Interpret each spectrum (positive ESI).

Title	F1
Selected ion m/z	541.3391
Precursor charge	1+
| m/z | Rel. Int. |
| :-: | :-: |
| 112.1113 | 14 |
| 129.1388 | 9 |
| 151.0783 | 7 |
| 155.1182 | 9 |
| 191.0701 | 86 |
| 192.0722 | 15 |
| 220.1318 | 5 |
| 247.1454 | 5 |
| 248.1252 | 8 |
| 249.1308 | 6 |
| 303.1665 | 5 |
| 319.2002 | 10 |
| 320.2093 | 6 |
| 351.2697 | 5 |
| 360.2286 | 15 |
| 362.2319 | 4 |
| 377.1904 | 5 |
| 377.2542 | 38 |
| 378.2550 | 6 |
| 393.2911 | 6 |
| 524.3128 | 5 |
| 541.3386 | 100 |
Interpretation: Ion C30H45N4O5+, likely [M+H]+ of C30H44N4O5; structure open. (p = 0.94). Eluted at 2.9 min.
Peak formulas, by exact mass: m/z 112.1113 C7H14N+ | m/z 129.1388 C7H17N2+ | m/z 155.1182 C8H15N2O+ | m/z 191.0701 C11H11O3+ | m/z 247.1454 C14H19N2O2+ | m/z 248.1252 C9H18N3O5+ | m/z 303.1665 C12H23N4O5+ | m/z 319.2002 C18H27N2O3+ | m/z 351.2697 C25H35O+ | m/z 360.2286 C20H30N3O3+ | m/z 377.2542 C20H33N4O3+ | m/z 393.2911 C26H37N2O+ | m/z 524.3128 C30H42N3O5+ | m/z 541.3386 C30H45N4O5+ precursor

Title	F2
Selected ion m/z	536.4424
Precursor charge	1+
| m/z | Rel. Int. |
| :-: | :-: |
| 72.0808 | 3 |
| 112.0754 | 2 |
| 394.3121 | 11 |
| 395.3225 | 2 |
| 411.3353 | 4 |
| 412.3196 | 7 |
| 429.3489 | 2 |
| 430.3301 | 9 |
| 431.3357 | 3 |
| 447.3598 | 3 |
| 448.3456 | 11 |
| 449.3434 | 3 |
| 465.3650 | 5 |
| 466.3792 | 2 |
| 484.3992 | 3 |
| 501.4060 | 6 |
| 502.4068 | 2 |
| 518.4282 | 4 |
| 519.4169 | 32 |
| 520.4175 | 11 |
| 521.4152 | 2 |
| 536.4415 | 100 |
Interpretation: Ion C31H58N3O4+, likely [M+H]+ of C31H57N3O4; structure open. Likely class: Steroids and steroid derivatives. (p = 0.96). Eluted at 4.0 min.
Chance of each structure for C31H57N3O4 [M+H]+: 11% CC(CCC(=O)NCCCNCCCCN)C1CCC2C3C(O)C(O)C4CC(O)CCC4(C)C3CCC12C (in silico) | 3% Spermidine-CA, CC(CCC(=O)NCCCNCCCCN)C1CCC2C3C(O)CC4CC(O)CCC4(C)C3CC(O)C12C (in silico) | 86% other
Peak formulas, by exact mass: m/z 72.0808 C4H10N+ | m/z 112.0754 C6H10NO+ | m/z 412.3196 C22H42N3O4+ | m/z 465.3650 C27H49N2O4+ | m/z 466.3792 C30H48N3O+ | m/z 501.4060 C31H53N2O3+ | m/z 518.4282 C31H56N3O3+ | m/z 519.4169 C31H55N2O4+ | m/z 536.4415 C31H58N3O4+ precursor

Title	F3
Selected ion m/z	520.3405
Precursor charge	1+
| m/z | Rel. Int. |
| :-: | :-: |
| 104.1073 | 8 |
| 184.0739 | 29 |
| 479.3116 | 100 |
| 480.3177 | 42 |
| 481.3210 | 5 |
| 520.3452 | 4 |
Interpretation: The ion is C26H51NO7P+. (p = 0.95). Eluted at 6.3 min.
Peak formulas, by exact mass: m/z 104.1073 C5H14NO+ | m/z 184.0739 C5H15NO4P+ | m/z 479.3116 C24H48O7P+ | m/z 520.3452 C26H51NO7P+ precursor

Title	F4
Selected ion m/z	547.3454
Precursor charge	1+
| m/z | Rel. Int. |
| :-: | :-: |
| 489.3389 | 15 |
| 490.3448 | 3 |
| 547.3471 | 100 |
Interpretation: Ion C26H52NaO10+, likely [M+Na]+ of C26H52O10; structure open. (p = 0.90). Eluted at 6.6 min.
Chance of each structure for C26H52O10 [M+Na]+: 46% CCCCCCCCCCOCCOCCOCCOCCOCCOCCOCCOCC(=O)O | 54% other

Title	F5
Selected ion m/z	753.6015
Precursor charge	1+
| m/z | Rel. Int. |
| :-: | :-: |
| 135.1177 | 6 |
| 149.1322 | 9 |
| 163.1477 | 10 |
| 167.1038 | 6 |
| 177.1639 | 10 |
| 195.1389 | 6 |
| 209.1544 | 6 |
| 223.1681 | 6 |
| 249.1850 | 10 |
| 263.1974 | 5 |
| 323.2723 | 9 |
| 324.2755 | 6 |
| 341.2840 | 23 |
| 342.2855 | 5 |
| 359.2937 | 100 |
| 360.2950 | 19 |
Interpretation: The ion is C48H81O6+. (p = 1.00). Eluted at 7.0 min.
Peak formulas, by exact mass: m/z 135.1177 C10H15+ | m/z 149.1322 C11H17+ | m/z 163.1477 C12H19+ | m/z 177.1639 C13H21+ | m/z 195.1389 C12H19O2+ | m/z 209.1544 C13H21O2+ | m/z 223.1681 C14H23O2+ | m/z 249.1850 C16H25O2+ | m/z 323.2723 C24H35+ | m/z 341.2840 C24H37O+ | m/z 359.2937 C24H39O2+

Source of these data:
Species: Mus musculus
Mass spectrometer: maXis
Study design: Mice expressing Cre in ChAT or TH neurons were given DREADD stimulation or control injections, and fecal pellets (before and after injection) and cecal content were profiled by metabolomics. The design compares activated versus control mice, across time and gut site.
Genotype: TH-Cre
Method: C18 UHPLC maXis positive
Material: fecal pellet
Extract: 50% methanol
Treatment: control (no stimulation)
Latitude and longitude as deposited: 34.15 N, 118.14 W
Time: post-injection day 1
Dataset: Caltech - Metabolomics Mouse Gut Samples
Keywords: mouse, fecal, cecum
